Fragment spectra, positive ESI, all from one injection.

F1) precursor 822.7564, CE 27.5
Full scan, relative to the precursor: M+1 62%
data = {57.071: (459, "C4H9+"), 67.055: (203, "C5H7+"), 69.071: (217, "C5H9+"), 71.086: (478, "C5H11+"), 81.071: (432, "C6H9+"), 83.086: (396, "C6H11+"), 85.102: (254, "C6H13+"), 95.086: (717, "C7H11+"), 97.102: (317, "C7H13+"), 109.102: (369, "C8H13+"), 111.117: (147, "C8H15+"), 121.102: 156, 123.117: 257, 135.117: 157, 137.133: 132, 211.206: (129, "C14H27O+"), 239.237: 110, 265.253: (165, "C18H33O+"), 523.473: (786, "C33H63O4+"), 549.489: (999, "C35H65O4+"), 551.505: (160, "C35H67O4+"), 577.520: (657, "C37H69O4+")}
Assignment: Level 3: TG 48:1 | C51H96O6 | [M+NH4]+. Eluted at 2008 s.

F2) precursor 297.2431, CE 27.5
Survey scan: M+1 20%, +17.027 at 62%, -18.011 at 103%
data = {57.071: (438, "C4H9+"), 67.055: (324, "C5H7+"), 71.086: (515, "C5H11+"), 81.071: (784, "C6H9+"), 93.071: (299, "C7H9+"), 95.086: (999, "C7H11+"), 96.964: 271, 97.065: (248, "C6H9O+"), 107.086: (419, "C8H11+"), 109.102: (565, "C8H13+"), 121.102: 700, 123.117: 399, 135.117: 448, 153.128: (248, "C10H17O+"), 166.917: 328, 183.138: (343, "C11H19O2+"), 232.929: 584, 250.940: 470, 261.222: (250, "C18H29O+ (2 H2O lost)"), 274.975: 285, 279.232: (519, "C18H31O2+ (H2O lost)"), 292.987: 361}
Assignment: Ion formula C18H33O3+; adduct and structure open. Eluted at 2009 s.

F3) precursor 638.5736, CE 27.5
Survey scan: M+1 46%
data = {57.071: (95, "C4H9+"), 67.055: (85, "C5H7+"), 69.071: (160, "C5H9+"), 71.086: (62, "C5H11+"), 73.029: (63, "C3H5O2+"), 81.071: (170, "C6H9+"), 83.086: (149, "C6H11+"), 85.102: (59, "C6H13+"), 87.045: (90, "C4H7O2+"), 87.081: (57, "C5H11O+"), 89.060: 250, 90.977: 83, 95.086: (210, "C7H11+"), 96.964: 304, 97.102: (217, "C7H13+"), 121.102: 82, 133.086: 162, 135.117: 143, 339.290: 999, 359.682: 62, 523.934: 60, 603.535: 452}
Assignment: Head-group and chain ions give diacylglycerol: DG 18:1_18:1, C39H72O5, [M+NH4]+. Eluted at 2010 s.

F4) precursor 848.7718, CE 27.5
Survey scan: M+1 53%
data = {67.055: (164, "C5H7+"), 69.071: (251, "C5H9+"), 71.086: (190, "C5H11+"), 81.071: (382, "C6H9+"), 83.086: (319, "C6H11+"), 85.102: (130, "C6H13+"), 89.060: 117, 95.086: (537, "C7H11+"), 97.102: (184, "C7H13+"), 109.102: (314, "C8H13+"), 111.117: (113, "C8H15+"), 121.102: 235, 123.117: 172, 135.117: 184, 137.133: 103, 149.133: 111, 265.253: (183, "C18H33O+"), 549.489: (999, "C35H65O4+"), 551.504: 110, 575.504: 681, 577.520: (397, "C37H69O4+"), 603.536: (223, "C39H71O4+")}
Assignment: Level 3: TG 50:2 | C53H98O6 | [M+NH4]+. Eluted at 2012 s.

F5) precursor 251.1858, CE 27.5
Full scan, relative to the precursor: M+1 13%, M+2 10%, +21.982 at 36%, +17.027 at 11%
data = {57.034: (87, "C3H5O+"), 57.071: (118, "C4H9+"), 59.050: (999, "C3H7O+"), 61.066: (50, "C3H9O+"), 69.071: (55, "C5H9+"), 81.071: (106, "C6H9+"), 83.086: (93, "C6H11+"), 89.060: (319, "C4H9O2+"), 93.070: (51, "C7H9+"), 95.086: (105, "C7H11+"), 96.965: 85, 98.985: 187, 101.097: (386, "C6H13O+"), 107.086: (54, "C8H11+"), 109.102: (71, "C8H13+"), 117.091: (195, "C6H13O2+"), 121.101: 104, 133.086: (87, "C6H13O3+"), 135.117: 59, 149.118: 84, 159.042: 64, 215.180: 54}
Assignment: Ion C12H27O5+, likely [M+H]+ of C12H26O5; structure open. Eluted at 2012 s.

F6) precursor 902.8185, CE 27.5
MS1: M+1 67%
data = {67.055: (121, "C5H7+"), 69.071: (148, "C5H9+"), 71.086: (51, "C5H11+"), 81.071: (210, "C6H9+"), 83.086: (185, "C6H11+"), 89.060: 77, 93.070: (46, "C7H9+"), 95.086: (282, "C7H11+"), 97.102: (174, "C7H13+"), 107.086: (52, "C8H11+"), 109.102: (165, "C8H13+"), 111.117: (105, "C8H15+"), 121.101: 170, 123.117: 57, 135.117: 114, 149.133: 87, 247.242: (62, "C18H31+"), 265.253: (215, "C18H33O+"), 339.289: 50, 601.519: 50, 603.535: 999, 605.548: 45}
Assignment: Lipid: TG 54:3 (C57H104O6, [M+NH4]+). Eluted at 2012 s.

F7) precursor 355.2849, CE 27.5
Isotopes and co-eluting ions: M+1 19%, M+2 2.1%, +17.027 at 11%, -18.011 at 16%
data = {57.071: (844, "C4H9+"), 67.055: (402, "C5H7+"), 69.071: (537, "C5H9+"), 71.086: (639, "C5H11+"), 81.071: (925, "C6H9+"), 83.086: (754, "C6H11+"), 85.102: (343, "C6H13+"), 95.086: (999, "C7H11+"), 96.964: 273, 97.102: (394, "C7H13+"), 103.076: (195, "C5H11O2+"), 104.079: 173, 109.102: (719, "C8H13+"), 111.117: (220, "C8H15+"), 121.102: 184, 123.117: 289, 127.112: (358, "C8H15O+"), 137.133: 196, 155.143: (246, "C10H19O+"), 245.227: (209, "C18H29+"), 263.238: (175, "C18H31O+ (C3H8O3 lost)"), 355.285: (444, "C21H39O4+ precursor")}
Assignment: Ion formula C21H39O4+; adduct and structure open. Eluted at 2013 s.

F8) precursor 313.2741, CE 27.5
data = {57.071: (513, "C4H9+"), 59.050: (92, "C3H7O+"), 67.055: (143, "C5H7+"), 69.071: (176, "C5H9+"), 71.086: (348, "C5H11+"), 81.071: (289, "C6H9+"), 83.086: (218, "C6H11+"), 85.102: (259, "C6H13+"), 91.055: (999, "C7H7+"), 95.086: (344, "C7H11+"), 96.964: 99, 97.102: (133, "C7H13+"), 109.102: (176, "C8H13+"), 121.102: 106, 123.117: 124, 133.102: (73, "C10H13+"), 135.117: 74, 137.133: 80, 149.024: 258, 277.217: 104, 295.227: 79, 313.274: (576, "C19H37O3+ precursor")}
Assignment: Ion formula C19H37O3+; adduct and structure open. Possibly formed in the source. Eluted at 2013 s.

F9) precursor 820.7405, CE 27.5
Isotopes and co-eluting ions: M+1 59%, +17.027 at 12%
data = {57.071: (288, "C4H9+"), 67.055: (450, "C5H7+"), 69.071: (401, "C5H9+"), 71.086: (493, "C5H11+"), 81.071: (720, "C6H9+"), 83.086: (658, "C6H11+"), 85.102: (411, "C6H13+"), 95.086: (934, "C7H11+"), 96.963: 217, 97.102: (396, "C7H13+"), 109.102: (527, "C8H13+"), 111.117: (157, "C8H15+"), 121.101: 376, 123.117: 316, 135.117: 396, 149.133: 246, 521.458: (999, "C33H61O4+"), 523.473: (414, "C33H63O4+"), 547.473: (812, "C35H63O4+"), 549.489: (508, "C35H65O4+"), 575.503: 529, 603.535: 212}
Assignment: [M+NH4]+ of TG 48:2, C51H94O6 (rule-based lipid annotation). Eluted at 2015 s.

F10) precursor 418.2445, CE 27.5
data = {66.055: 302, 66.057: 194, 81.070: (75, "C6H9+"), 89.060: (327, "C4H9O2+"), 90.977: 359, 96.963: 204, 111.045: (120, "C6H7O2+"), 129.055: (336, "C6H9O3+"), 133.086: (212, "C6H13O3+"), 135.117: 258, 136.121: 88, 147.066: (277, "C6H11O4+"), 149.117: 99, 171.102: (112, "C9H15O3+"), 183.102: (254, "C10H15O3+"), 189.112: (74, "C9H17O4+"), 201.112: (999, "C10H17O4+"), 220.934: 146, 289.902: 81, 296.864: 77, 342.963: 89, 401.217: 79}
Assignment: Ion formula C20H36NO8+; adduct and structure open. Eluted at 2016 s.

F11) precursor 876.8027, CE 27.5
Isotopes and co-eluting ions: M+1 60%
data = {67.055: (144, "C5H7+"), 69.071: (167, "C5H9+"), 71.086: (124, "C5H11+"), 81.071: (248, "C6H9+"), 83.086: (272, "C6H11+"), 85.102: (95, "C6H13+"), 95.086: (366, "C7H11+"), 96.964: 48, 97.102: (168, "C7H13+"), 107.086: (44, "C8H11+"), 109.102: (234, "C8H13+"), 111.117: (88, "C8H15+"), 121.102: 143, 123.117: 118, 135.117: 144, 137.133: 52, 149.133: 83, 151.148: (41, "C11H19+"), 247.242: 74, 265.253: (198, "C18H33O+"), 577.520: (999, "C37H69O4+"), 603.536: (513, "C39H71O4+")}
Assignment: [M+NH4]+ of TG 52:2, C55H102O6 (rule-based lipid annotation). Eluted at 2017 s.

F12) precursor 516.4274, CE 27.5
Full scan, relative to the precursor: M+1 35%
data = {57.071: (613, "C4H9+"), 67.055: (80, "C5H7+"), 71.086: (110, "C5H11+"), 81.071: (195, "C6H9+"), 83.086: (79, "C6H11+"), 85.102: (126, "C6H13+"), 95.086: (179, "C7H11+"), 96.963: 317, 109.102: (211, "C8H13+"), 123.081: (78, "C8H11O+"), 127.112: (666, "C8H15O+"), 137.133: 52, 145.122: (251, "C8H17O2+"), 155.143: (223, "C10H19O+"), 173.154: (92, "C10H21O2+"), 187.169: (47, "C11H23O2+"), 205.180: (50, "C11H25O3+"), 243.123: (67, "C12H19O5+"), 313.273: 94, 327.254: (598, "C19H35O4+"), 355.285: (999, "C21H39O4+"), 481.354: 86}
Assignment: Ion C29H58NO6+, likely [M+NH4]+ of C29H54O6; structure open. Likely class: Glycerolipids. Eluted at 2018 s.

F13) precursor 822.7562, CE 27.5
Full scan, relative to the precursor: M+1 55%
data = {57.071: (363, "C4H9+"), 67.055: (187, "C5H7+"), 69.071: (238, "C5H9+"), 71.086: (401, "C5H11+"), 81.071: (360, "C6H9+"), 83.086: (335, "C6H11+"), 85.102: (242, "C6H13+"), 95.086: (548, "C7H11+"), 96.963: 80, 97.102: (238, "C7H13+"), 109.102: (348, "C8H13+"), 111.117: (140, "C8H15+"), 121.102: 116, 123.117: 207, 137.133: 111, 211.206: (86, "C14H27O+"), 239.238: (104, "C16H31O+"), 265.253: (133, "C18H33O+"), 523.473: (700, "C33H63O4+"), 549.489: (999, "C35H65O4+"), 551.502: 115, 577.520: (619, "C37H69O4+")}
Assignment: triacylglycerol; TG 48:1; C51H96O6; [M+NH4]+. Eluted at 2018 s.

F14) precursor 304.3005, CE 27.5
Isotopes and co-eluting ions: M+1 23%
data = {58.066: (70, "C3H8N+"), 81.118: 11, 91.055: (250, "C7H7+"), 96.963: 74, 113.060: 18, 144.035: 11, 168.898: 14, 182.118: 117, 212.238: (214, "C14H30N+ (C7H8 lost)"), 304.300: (999, "C21H38N+ precursor")}
Assignment: Benzododecinium, CCCCCCCCCCCC[N+](C)(C)Cc1ccccc1 or a close isomer (C21H38N, [M]+). Likely class: Benzene and substituted derivatives. Eluted at 2018 s.
Possible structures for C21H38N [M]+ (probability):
- Benzododecinium, CCCCCCCCCCCC[N+](C)(C)Cc1ccccc1 0.97
- none of these 0.03

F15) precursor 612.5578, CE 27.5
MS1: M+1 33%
data = {57.071: (221, "C4H9+"), 67.055: (178, "C5H7+"), 69.071: (217, "C5H9+"), 71.086: (224, "C5H11+"), 81.071: (353, "C6H9+"), 83.086: (315, "C6H11+"), 85.102: (200, "C6H13+"), 87.045: (128, "C4H7O2+"), 89.060: 179, 95.086: (408, "C7H11+"), 96.965: 216, 97.102: (240, "C7H13+"), 109.102: (286, "C8H13+"), 111.117: (113, "C8H15+"), 121.101: 140, 133.086: 199, 149.133: 100, 177.112: 130, 313.274: 999, 314.278: 97, 339.289: 531, 577.519: 624}
Assignment: Head-group and chain ions give diacylglycerol: DG 16:0_18:1, C37H70O5, [M+NH4]+. Eluted at 2018 s.

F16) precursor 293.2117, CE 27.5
data = {57.071: (65, "C4H9+"), 59.050: (82, "C3H7O+"), 67.055: (88, "C5H7+"), 71.086: (60, "C5H11+"), 81.071: (89, "C6H9+"), 83.086: (52, "C6H11+"), 90.977: 99, 95.050: (53, "C6H7O+"), 95.086: (110, "C7H11+"), 96.963: 114, 99.081: (51, "C6H11O+"), 101.060: (999, "C5H9O2+"), 107.086: (90, "C8H11+"), 121.102: 105, 135.081: (109, "C9H11O+"), 149.097: (62, "C10H13O+"), 163.112: (66, "C11H15O+"), 165.128: (55, "C11H17O+"), 193.159: (71, "C13H21O+"), 247.206: (102, "C17H27O+ (CH2O2 lost)"), 275.201: 173, 293.211: (372, "C18H29O3+ precursor")}
Assignment: Ion formula C18H29O3+; adduct and structure open. Eluted at 2019 s.

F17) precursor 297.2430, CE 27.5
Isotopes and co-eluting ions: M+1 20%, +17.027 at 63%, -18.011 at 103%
data = {57.071: (412, "C4H9+"), 67.055: (418, "C5H7+"), 69.071: (288, "C5H9+"), 71.086: (537, "C5H11+"), 81.071: (999, "C6H9+"), 83.086: (361, "C6H11+"), 93.070: (290, "C7H9+"), 95.086: (974, "C7H11+"), 96.965: 647, 107.086: (446, "C8H11+"), 109.102: (596, "C8H13+"), 121.102: 679, 123.117: 387, 135.117: 592, 141.128: (245, "C9H17O+"), 183.138: (421, "C11H19O2+"), 232.929: 716, 250.939: 663, 261.222: (350, "C18H29O+ (2 H2O lost)"), 274.975: 329, 279.232: 662, 292.986: 407}
Assignment: Ion formula C18H33O3+; adduct and structure open. Eluted at 2019 s.

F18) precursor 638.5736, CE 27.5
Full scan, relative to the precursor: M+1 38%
data = {57.071: (98, "C4H9+"), 67.055: (175, "C5H7+"), 69.071: (130, "C5H9+"), 81.071: (243, "C6H9+"), 83.086: (347, "C6H11+"), 87.045: (108, "C4H7O2+"), 89.060: 229, 95.086: (160, "C7H11+"), 96.963: 493, 97.102: (194, "C7H13+"), 102.068: 70, 109.102: (161, "C8H13+"), 121.102: 112, 133.086: 205, 135.117: 169, 177.112: 76, 264.321: 75, 265.253: 125, 337.274: 70, 339.290: (999, "C21H39O3+"), 344.827: 69, 603.535: 456}
Assignment: DG 18:1_18:1, C39H72O5, [M+NH4]+; diacylglycerol by its class-specific fragments. Eluted at 2021 s.

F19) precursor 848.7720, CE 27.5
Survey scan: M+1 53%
data = {67.055: (256, "C5H7+"), 69.071: (292, "C5H9+"), 71.086: (283, "C5H11+"), 81.071: (427, "C6H9+"), 83.086: (320, "C6H11+"), 85.102: (193, "C6H13+"), 89.060: 112, 95.086: (573, "C7H11+"), 97.102: (282, "C7H13+"), 109.102: (329, "C8H13+"), 111.117: (103, "C8H15+"), 121.102: 255, 123.117: 165, 135.117: 278, 149.133: 101, 237.222: (99, "C16H29O+"), 265.253: (190, "C18H33O+"), 549.489: (999, "C35H65O4+"), 551.504: 134, 575.504: 610, 577.520: 408, 603.536: 255}
Assignment: triacylglycerol; TG 50:2; C53H98O6; [M+NH4]+. Eluted at 2023 s.

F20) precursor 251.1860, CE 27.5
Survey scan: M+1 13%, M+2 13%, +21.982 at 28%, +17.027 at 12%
data = {57.034: (70, "C3H5O+"), 57.071: (130, "C4H9+"), 59.050: (999, "C3H7O+"), 67.055: (55, "C5H7+"), 69.071: (49, "C5H9+"), 81.071: (92, "C6H9+"), 83.086: (84, "C6H11+"), 89.060: (354, "C4H9O2+"), 93.070: (50, "C7H9+"), 95.086: (83, "C7H11+"), 96.964: 116, 98.985: 163, 101.097: (373, "C6H13O+"), 109.102: (45, "C8H13+"), 117.091: (150, "C6H13O2+"), 121.102: 81, 133.086: (78, "C6H13O3+"), 135.117: 61, 149.096: (56, "C10H13O+"), 149.117: 58, 159.042: 53, 233.191: 43}
Assignment: Ion C12H27O5+, likely [M+H]+ of C12H26O5; structure open. Eluted at 2023 s.

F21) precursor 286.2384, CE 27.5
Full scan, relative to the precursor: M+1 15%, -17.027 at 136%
data = {57.071: (225, "C4H9+"), 58.066: 97, 69.071: (114, "C5H9+"), 71.086: (209, "C5H11+"), 81.071: (220, "C6H9+"), 95.086: (293, "C7H11+"), 96.963: 161, 107.086: (122, "C8H11+"), 121.102: 179, 123.117: 97, 137.133: 113, 141.128: (148, "C9H17O+"), 149.133: 105, 155.143: (161, "C10H19O+"), 191.180: (92, "C14H23+ (C2H9NO3 lost)"), 205.196: (158, "C15H25+ (CH7NO3 lost)"), 215.180: (102, "C16H23+ (H9NO3 lost)"), 223.206: 132, 226.180: (97, "C13H24NO2+ (C3H8O lost)"), 233.190: (184, "C16H25O+ (2 H2O + NH3 lost)"), 251.201: (999, "C16H27O2+ (H2O + NH3 lost)"), 269.212: (233, "C16H29O3+ (NH3 lost)")}
Assignment: Ion C16H32NO3+, likely [M+NH4]+ of C16H28O3; structure open. Eluted at 2023 s.
Possible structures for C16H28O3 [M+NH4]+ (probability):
- CCCCCCCCCC(=O)CCC1CCC(=O)O1 (in silico) 0.05
- none of these 0.95

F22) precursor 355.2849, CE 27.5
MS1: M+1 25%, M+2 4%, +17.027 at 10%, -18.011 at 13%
data = {57.071: (952, "C4H9+"), 67.055: (395, "C5H7+"), 69.071: (493, "C5H9+"), 71.086: (589, "C5H11+"), 81.071: (787, "C6H9+"), 83.086: (418, "C6H11+"), 85.102: (415, "C6H13+"), 90.977: 320, 95.086: (999, "C7H11+"), 96.962: 413, 96.966: 419, 97.102: (372, "C7H13+"), 103.076: (316, "C5H11O2+"), 109.102: (643, "C8H13+"), 111.117: (230, "C8H15+"), 121.102: 230, 127.112: (320, "C8H15O+"), 135.117: 208, 155.143: (283, "C10H19O+"), 245.227: (227, "C18H29+"), 263.238: (242, "C18H31O+ (C3H8O3 lost)"), 355.285: (532, "C21H39O4+ precursor")}
Assignment: Ion formula C21H39O4+; adduct and structure open. Eluted at 2023 s.

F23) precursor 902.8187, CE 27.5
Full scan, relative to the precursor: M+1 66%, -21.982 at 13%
data = {67.055: (147, "C5H7+"), 67.060: 42, 69.071: (145, "C5H9+"), 71.086: (46, "C5H11+"), 81.071: (238, "C6H9+"), 83.086: (176, "C6H11+"), 89.060: 78, 93.070: (41, "C7H9+"), 95.086: (284, "C7H11+"), 96.965: 47, 97.102: (166, "C7H13+"), 107.086: (74, "C8H11+"), 109.102: (161, "C8H13+"), 111.117: (84, "C8H15+"), 121.102: 188, 123.117: 86, 135.117: 159, 149.133: 99, 247.242: 76, 265.253: (176, "C18H33O+"), 339.291: (64, "C21H39O3+"), 603.536: (999, "C39H71O4+")}
Assignment: triacylglycerol; TG 54:3; C57H104O6; [M+NH4]+. Only the total of carbons and double bonds is known. Eluted at 2024 s.

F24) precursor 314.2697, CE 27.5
data = {57.071: (526, "C4H9+"), 67.055: (326, "C5H7+"), 69.071: (569, "C5H9+"), 71.086: (534, "C5H11+"), 81.071: (570, "C6H9+"), 83.086: (237, "C6H11+"), 85.102: (330, "C6H13+"), 91.055: (999, "C7H7+"), 92.058: 500, 93.070: (306, "C7H9+"), 95.086: (823, "C7H11+"), 96.964: 949, 107.086: (303, "C8H11+"), 109.102: (362, "C8H13+"), 119.086: (252, "C9H11+"), 121.101: 335, 135.117: 273, 153.092: (255, "C9H13O2+"), 243.211: 361, 261.221: 373, 267.930: 243, 279.232: 972}
Assignment: Ion formula C18H36NO3+; adduct and structure open. Eluted at 2024 s.

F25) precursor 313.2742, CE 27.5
data = {57.034: (72, "C3H5O+"), 57.071: (359, "C4H9+"), 67.055: (75, "C5H7+"), 69.071: (143, "C5H9+"), 71.086: (378, "C5H11+"), 81.071: (230, "C6H9+"), 83.086: (188, "C6H11+"), 85.102: (193, "C6H13+"), 89.060: 58, 91.055: (999, "C7H7+"), 95.086: (278, "C7H11+"), 96.963: 110, 97.102: (92, "C7H13+"), 107.086: (65, "C8H11+"), 109.102: (142, "C8H13+"), 121.102: 73, 123.117: 98, 135.117: 66, 149.024: 281, 209.081: 72, 277.217: 64, 313.274: (411, "C19H37O3+ precursor")}
Assignment: Ion formula C19H37O3+; adduct and structure open. Possibly formed in the source. Eluted at 2024 s.

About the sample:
Sample origin: Homo sapiens
Instrument: Thermo Q Exactive Orbitrap
Material: adipose tissue
Extract: hexane phase (neutral lipids)
Clinical group: healthy
Sample metadata: chromatography: Reversed phase; Thermo Accucore C18 (150 x 2.1mm,2.6um); extraction phase: HEX; sample source: Abdominal WAT
Data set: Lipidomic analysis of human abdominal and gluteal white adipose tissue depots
